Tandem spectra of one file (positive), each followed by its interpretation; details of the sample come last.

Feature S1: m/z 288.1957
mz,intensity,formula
76.982,6,
90.874,5,
104.048,7,C7H6N+
109.103,6,C8H13+
118.062,6,
129.903,6,
130.066,12,C9H8N+
131.065,6,
133.052,12,
146.060,26,C9H8NO+
147.069,41,
159.062,5,
160.043,6,
161.048,4,
164.898,4,
168.076,5,
175.064,96,
176.071,21,C10H10NO2+
177.059,4,
185.136,5,
186.055,81,
187.060,18,
188.069,38,
189.075,15,
200.068,13,
201.074,5,
202.085,20,C12H12NO2+ loss of C6H14
202.161,5,
204.107,5,
213.874,5,
223.106,6,
233.154,5,C15H21O2+ loss of C3H5N
244.132,9,C15H18NO2+ loss of C3H8
268.295,4,
286.177,15,
288.196,100,C18H26NO2+ (precursor)
-> Ion formula C18H26NO2+; adduct and structure open. Likely class: Quinolines and derivatives. Elutes at 683 s.

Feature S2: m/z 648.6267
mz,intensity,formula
94.074,7,
115.959,9,
156.952,8,
158.966,8,
160.806,7,
211.201,7,
262.255,9,
263.126,8,
263.232,7,
263.258,7,
264.268,100,C18H34N+
265.150,8,
265.274,16,
279.289,7,
282.279,29,C18H36NO+
283.276,7,
284.287,10,
290.855,8,
308.946,6,
311.186,10,
399.838,9,
409.338,6,
414.976,8,
495.255,6,
587.566,7,
590.335,6,
595.049,7,
600.512,7,
604.596,7,
608.409,10,
623.922,9,
630.611,7,
630.833,7,
632.602,6,C41H78NO3+ loss of CH4
633.645,9,
645.501,6,
-> Cer 18:1;O2/24:1, C42H81NO3, [M+H]+; ceramide by its class-specific fragments. Elutes at 686 s.

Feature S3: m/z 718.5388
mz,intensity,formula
83.086,14,C6H11+
111.115,10,
137.131,10,
147.115,12,
184.076,16,C12H10NO+
186.994,14,
189.071,15,C15H9+
203.120,13,
226.256,12,
236.194,15,
239.236,15,C16H31O+
240.851,11,
253.213,15,
265.252,17,C18H33O+
283.271,12,
308.295,14,C20H38NO+
321.278,15,C21H37O2+
323.048,11,
339.297,12,
341.288,12,
370.361,16,
406.076,11,
408.278,12,
434.049,12,
475.349,11,
557.730,13,
575.425,20,
575.502,21,C37H67O4+
576.599,15,
577.518,100,C37H69O4+
577.570,15,
578.526,47,C33H73NO4P+
579.529,17,
580.467,11,C31H67NO6P+
612.989,13,
647.418,12,
-> Ion formula C39H77NO8P+; adduct and structure open. Likely class: Glycerophospholipids. Elutes at 743 s.

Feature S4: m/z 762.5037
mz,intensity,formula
54.061,12,
100.080,10,
115.940,12,
125.001,16,C2H6O4P+
143.871,12,
157.120,12,
167.980,12,
184.074,100,
185.076,14,
217.163,9,
242.287,13,
301.225,10,
327.228,12,C15H36O5P+
342.229,12,C18H32NO5+
369.004,10,
415.224,11,
440.058,9,
441.243,9,
480.277,9,
496.327,10,
496.734,12,
507.263,9,
533.328,9,
621.572,9,
626.533,12,
645.063,9,
698.586,11,
704.994,11,
719.437,9,
720.448,11,
758.527,9,
758.576,9,
758.702,9,
760.485,29,
760.585,24,
762.506,23,C43H73NO8P+ (precursor)
-> Level 4: C43H73NO8P+. Elutes at 743 s.

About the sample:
Study organism: Homo sapiens
MS platform: maXis
Preparation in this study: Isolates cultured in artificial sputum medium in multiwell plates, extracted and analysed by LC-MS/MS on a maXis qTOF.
Material: culture
Medium: artificial sputum medium
Project: CF Strains ASM Media
Keywords: Cystic Fibrosis, isolates, pathogen
